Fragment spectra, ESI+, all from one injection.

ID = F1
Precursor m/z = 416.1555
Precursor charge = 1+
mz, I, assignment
89.0599, 305, C4H9O2+
133.0861, 282, C6H13O3+
229.0874, 158, 
245.1177, 182, C15H17O3+ loss of C3H9NO7
257.0825, 161, 
257.1168, 178, C16H17O3+ loss of C2H9NO7
261.1120, 159, C15H17O4+ loss of C3H9NO6
271.0976, 198, C16H15O4+ loss of C2H11NO6
271.1328, 171, C17H19O3+ loss of CH7NO7
273.1129, 170, C16H17O4+ loss of C2H9NO6
275.0922, 173, C15H15O5+ loss of C3H11NO5
289.1074, 329, C16H17O5+ loss of C2H9NO5
299.0916, 188, C17H15O5+ loss of CH11NO5
299.1287, 199, 
307.1182, 210, C16H19O6+ loss of C2H7NO4
317.1018, 558, C17H17O6+ loss of CH9NO4
317.1388, 317, 
335.1127, 689, C17H19O7+ loss of CH7NO3
335.1497, 231, 
345.0969, 302, C18H17O7+ loss of H9NO3
345.1341, 313, 
353.1234, 354, C17H21O8+ loss of CH5NO2
363.1071, 713, C18H19O8+ loss of 2 H2O + NH3
363.1449, 475, 
371.2267, 167, 
381.1177, 1000, C18H21O9+ loss of H2O + NH3
381.1564, 367, 
399.1250, 342, 
C18H26NO10+; most likely C18H22O10 as [M+NH4]+. No structure assigned. Elutes at 219 s.

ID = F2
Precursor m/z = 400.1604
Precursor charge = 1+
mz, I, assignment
227.1075, 146, C15H15O2+ loss of C3H11NO7
229.1222, 169, C15H17O2+ loss of C3H9NO7
231.1014, 156, C14H15O3+ loss of C4H11NO6
241.0863, 145, C15H13O3+ loss of C3H13NO6
255.1010, 156, C16H15O3+ loss of C2H11NO6
257.1183, 182, C16H17O3+ loss of C2H9NO6
259.0977, 191, C15H15O4+ loss of C3H11NO5
273.1122, 326, C16H17O4+ loss of C2H9NO5
275.1282, 167, C16H19O4+ loss of C2H7NO5
283.0975, 150, C17H15O4+ loss of CH11NO5
283.1278, 151, 
291.1234, 163, C16H19O5+ loss of C2H7NO4
301.1076, 481, C17H17O5+ loss of CH9NO4
301.1442, 295, 
305.1035, 152, 
319.0813, 158, C16H15O7+ loss of C2H11NO2
319.1183, 592, C17H19O6+ loss of CH7NO3
319.1538, 144, 
329.1017, 273, C18H17O6+ loss of H9NO3
329.1387, 168, 
337.1292, 386, C17H21O7+ loss of CH5NO2
347.1128, 625, C18H19O7+ loss of 2 H2O + NH3
347.1499, 324, 
365.0853, 236, 
365.1235, 1000, C18H21O8+ loss of H2O + NH3
365.1611, 220, 
383.1350, 556, C18H23O9+ loss of NH3
400.1569, 177, precursor
Composition C18H26NO9+; not identified further. Elutes at 220 s.

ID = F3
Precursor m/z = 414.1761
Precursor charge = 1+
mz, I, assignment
199.1119, 207, C14H15O+
227.1071, 228, C15H15O2+ loss of C4H13NO7
241.0861, 216, 
243.1024, 328, 
269.1175, 338, C17H17O3+ loss of C2H11NO6
271.1333, 208, C17H19O3+ loss of C2H9NO6
273.1127, 265, C16H17O4+ loss of C3H11NO5
287.0919, 292, C16H15O5+ loss of C3H13NO4
287.1280, 374, C17H19O4+ loss of C2H9NO5
297.1123, 283, C18H17O4+ loss of CH11NO5
305.1023, 209, C16H17O6+ loss of C3H11NO3
305.1392, 265, C17H21O5+ loss of C2H7NO4
315.0859, 293, C17H15O6+ loss of C2H13NO3
315.1228, 666, C18H19O5+ loss of CH9NO4
316.2636, 203, 
333.0966, 499, C17H17O7+ loss of C2H11NO2
333.1339, 690, C18H21O6+ loss of CH7NO3
343.1178, 415, C19H19O6+ loss of H9NO3
343.1556, 230, 
351.1079, 477, C17H19O8+ loss of C2H9NO
351.1459, 329, 
361.0918, 416, 
361.1288, 919, C19H21O7+ loss of 2 H2O + NH3
361.1670, 239, 
379.1015, 796, 
379.1403, 1000, C19H23O8+ loss of H2O + NH3
397.1138, 461, 
397.1582, 457, 
C19H28NO9+; most likely C19H24O9 as [M+NH4]+. No structure assigned. Elutes at 220 s.

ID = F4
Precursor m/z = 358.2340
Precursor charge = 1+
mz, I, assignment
83.0857, 44, C6H11+
86.0602, 78, C4H8NO+
98.0603, 50, C5H8NO+
100.1122, 111, C6H14N+
111.0443, 48, C6H7O2+
114.0551, 425, C5H8NO2+
126.0550, 69, C6H8NO2+
128.0708, 72, C6H10NO2+
168.1386, 80, C10H18NO+ loss of C7H14N2O4
182.1541, 94, C11H20NO+ loss of C6H12N2O4
196.1334, 1000, C11H18NO2+ loss of C6H14N2O3
210.1491, 268, C12H20NO2+ loss of C5H12N2O3
213.1600, 121, C11H21N2O2+ loss of C6H11NO3
214.1439, 76, C11H20NO3+ loss of C6H12N2O2
231.1704, 87, C11H23N2O3+ loss of C6H9NO2
244.2024, 39, 
259.0976, 39, 
277.1076, 58, 
295.1182, 53, 
295.2019, 35, 
305.1025, 61, 
305.1386, 46, 
323.1132, 114, 
323.1968, 666, C17H27N2O4+ loss of H2O + NH3
340.2239, 160, C17H30N3O4+ loss of H2O
341.1230, 71, 
341.2072, 181, C17H29N2O5+ loss of NH3
358.2362, 281, precursor
C17H32N3O5+; most likely C17H31N3O5 as [M+H]+. No structure assigned. Elutes at 222 s.

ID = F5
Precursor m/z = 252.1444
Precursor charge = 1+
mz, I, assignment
83.0494, 48, C5H7O+ loss of C5H15NO5
89.0599, 44, C4H9O2+ loss of C6H13NO4
101.0599, 141, C5H9O2+ loss of C5H13NO4
107.0704, 38, 
111.0442, 296, C6H7O2+ loss of C4H15NO4
129.0547, 145, C6H9O3+ loss of C4H13NO3
147.0653, 59, C6H11O4+ loss of C4H11NO2
155.0704, 308, C8H11O3+ loss of C2H11NO3
173.0811, 753, C8H13O4+ loss of C2H9NO2
199.0967, 65, C10H15O4+ loss of 2 H2O + NH3
217.1074, 1000, C10H17O5+ loss of H2O + NH3
Composition C10H22NO6+; not identified further. Elutes at 223 s.

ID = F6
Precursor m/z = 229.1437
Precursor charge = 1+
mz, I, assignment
84.0810, 52, 
93.0701, 76, C7H9+ loss of C5H12O4
95.0493, 700, C6H7O+ loss of C6H14O3
95.0857, 58, C7H11+ loss of C5H10O4
99.0442, 1000, C5H7O2+ loss of C7H14O2
107.0856, 36, 
109.0650, 283, C7H9O+ loss of C5H12O3
111.0807, 38, 
123.0807, 35, 
133.1013, 86, C10H13+ loss of C2H8O4
135.0806, 169, C9H11O+ loss of C3H10O3
151.1120, 184, C10H15O+ loss of C2H6O3
153.0913, 339, C9H13O2+ loss of C3H8O2
169.1226, 368, C10H17O2+ loss of C2H4O2
175.1120, 40, 
193.1231, 47, C12H17O2+ loss of 2 H2O
211.1331, 134, C12H19O3+ loss of H2O
C12H21O4+; most likely C12H20O4 as [M+H]+. No structure assigned. Elutes at 223 s.

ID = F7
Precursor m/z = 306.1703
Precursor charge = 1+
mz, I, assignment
95.0491, 27, C6H7O+
96.0809, 77, C6H10N+
99.0441, 27, C5H7O2+
101.0596, 24, C5H9O2+
143.0709, 22, C7H11O3+ loss of C10H13NO
149.0961, 39, C10H13O+ loss of C7H11NO3
151.0755, 25, C9H11O2+ loss of C8H13NO2
182.0814, 24, C9H12NO3+ loss of C8H12O
205.0858, 24, C12H13O3+ loss of C5H11NO
207.1388, 58, C13H19O2+ loss of C4H5NO2
214.0858, 25, 
225.0761, 32, 
225.1125, 32, C12H17O4+ loss of C5H7N
225.1487, 28, C13H21O3+ loss of C4H3NO
228.1390, 39, C15H18NO+ loss of C2H6O3
243.1233, 25, 
253.0716, 23, 
253.1064, 49, 
256.1340, 58, C16H18NO2+ loss of CH6O2
260.1652, 31, C16H22NO2+ loss of CH2O2
262.1806, 56, C16H24NO2+ loss of CO2
271.0816, 32, 
271.1177, 35, 
274.1434, 141, C16H20NO3+ loss of CH4O
288.1247, 66, 
288.1602, 167, C17H22NO3+ loss of H2O
288.1954, 26, 
306.1706, 1000, precursor
C17H24NO4+; most likely C17H23NO4 as [M+H]+. No structure assigned. Elutes at 224 s.

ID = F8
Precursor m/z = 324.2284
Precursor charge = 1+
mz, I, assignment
82.0654, 101, C5H8N+
98.0966, 31, 
110.0602, 707, C6H8NO+
128.0709, 33, 
180.1385, 1000, C11H18NO+ loss of C6H12N2O2
197.1650, 153, C11H21N2O+ loss of C6H9NO2
198.0766, 39, 
278.8841, 40, 
306.1348, 40, 
307.1280, 33, 
307.2020, 574, C17H27N2O3+ loss of NH3
324.2252, 285, precursor
Composition C17H30N3O3+; not identified further. Elutes at 224 s.

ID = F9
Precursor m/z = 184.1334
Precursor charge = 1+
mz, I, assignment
85.0650, 51, C5H9O+ loss of C5H9NO
110.0602, 84, C6H8NO+ loss of C4H10O
124.0758, 58, C7H10NO+ loss of C3H8O
138.1278, 44, C9H16N+ loss of CH2O2
152.0708, 144, 
156.1385, 1000, C9H18NO+ loss of CO
166.1227, 56, C10H16NO+ loss of H2O
184.1333, 254, precursor
Composition C10H18NO2+; not identified further. Elutes at 225 s.

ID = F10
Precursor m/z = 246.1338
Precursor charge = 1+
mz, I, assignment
83.0495, 43, C5H7O+ loss of C6H13NO4
86.0603, 1000, C4H8NO+ loss of C7H12O4
95.0491, 42, C6H7O+ loss of C5H13NO4
99.0441, 57, C5H7O2+ loss of C6H13NO3
104.0708, 39, 
109.0650, 44, C7H9O+ loss of C4H11NO4
111.0442, 187, C6H7O2+ loss of C5H13NO3
115.0755, 82, C6H11O2+ loss of C5H9NO3
129.0548, 72, C6H9O3+ loss of C5H11NO2
143.0704, 94, C7H11O3+ loss of C4H9NO2
150.0918, 98, C9H12NO+ loss of C2H8O4
152.1078, 31, 
153.0915, 38, 
161.0811, 77, C7H13O4+ loss of C4H7NO
165.0913, 33, 
178.0865, 161, C10H12NO2+ loss of CH8O3
183.1039, 35, 
184.1336, 103, C10H18NO2+ loss of CH2O3
186.1128, 49, C9H16NO3+ loss of C2H4O2
196.0969, 78, C10H14NO3+ loss of CH6O2
200.1076, 48, 
201.1593, 31, 
211.0975, 64, C11H15O4+ loss of H2O + NH3
211.1329, 66, 
214.1075, 85, C10H16NO4+ loss of CH4O
228.1023, 265, 
229.1083, 36, 
246.1321, 48, precursor
C11H20NO5+; most likely C11H19NO5 as [M+H]+. No structure assigned. Likely class: Carboxylic acids and derivatives. Elutes at 226 s.
Chance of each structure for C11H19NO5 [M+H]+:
- O=C(O)CCCCCC(=O)NCCCC(=O)O (in silico) 0.10
- none of these 0.90

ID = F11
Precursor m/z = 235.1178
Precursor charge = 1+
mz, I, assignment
83.0494, 127, C5H7O+ loss of C5H12O5
86.0966, 124, 
89.0599, 73, C4H9O2+ loss of C6H10O4
101.0599, 361, C5H9O2+ loss of C5H10O4
107.0705, 42, C4H11O3+ loss of C6H8O3
111.0442, 538, C6H7O2+ loss of C4H12O4
129.0548, 252, C6H9O3+ loss of C4H10O3
143.0340, 40, 
147.0654, 75, C6H11O4+ loss of C4H8O2
155.0705, 560, C8H11O3+ loss of C2H8O3
173.0811, 1000, C8H13O4+ loss of C2H6O2
199.0965, 70, C10H15O4+ loss of 2 H2O
217.1074, 569, C10H17O5+ loss of H2O
C10H19O6+ fits the precursor and fragments; [M+H]+ of C10H18O6. Structure not assigned. Elutes at 228 s.

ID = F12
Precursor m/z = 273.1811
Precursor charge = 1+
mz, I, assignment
83.0858, 379, C6H11+ loss of C7H14N2O4
100.1122, 71, C6H14N+ loss of C7H11NO4
128.1071, 1000, C7H14NO+ loss of C6H11NO3
145.1337, 124, C7H17N2O+ loss of C6H8O3
227.1758, 143, C12H23N2O2+ loss of CH2O2
237.1606, 34, 
255.1707, 891, C13H23N2O3+ loss of H2O
273.1819, 104, precursor
C13H25N2O4+; most likely C13H24N2O4 as [M+H]+. No structure assigned. Elutes at 229 s.

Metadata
Source given for the study: environmental samples
Instrument: Q Exactive
Sample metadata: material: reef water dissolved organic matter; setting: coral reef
Project: Moorea2021 Diel PearlJam Recharge
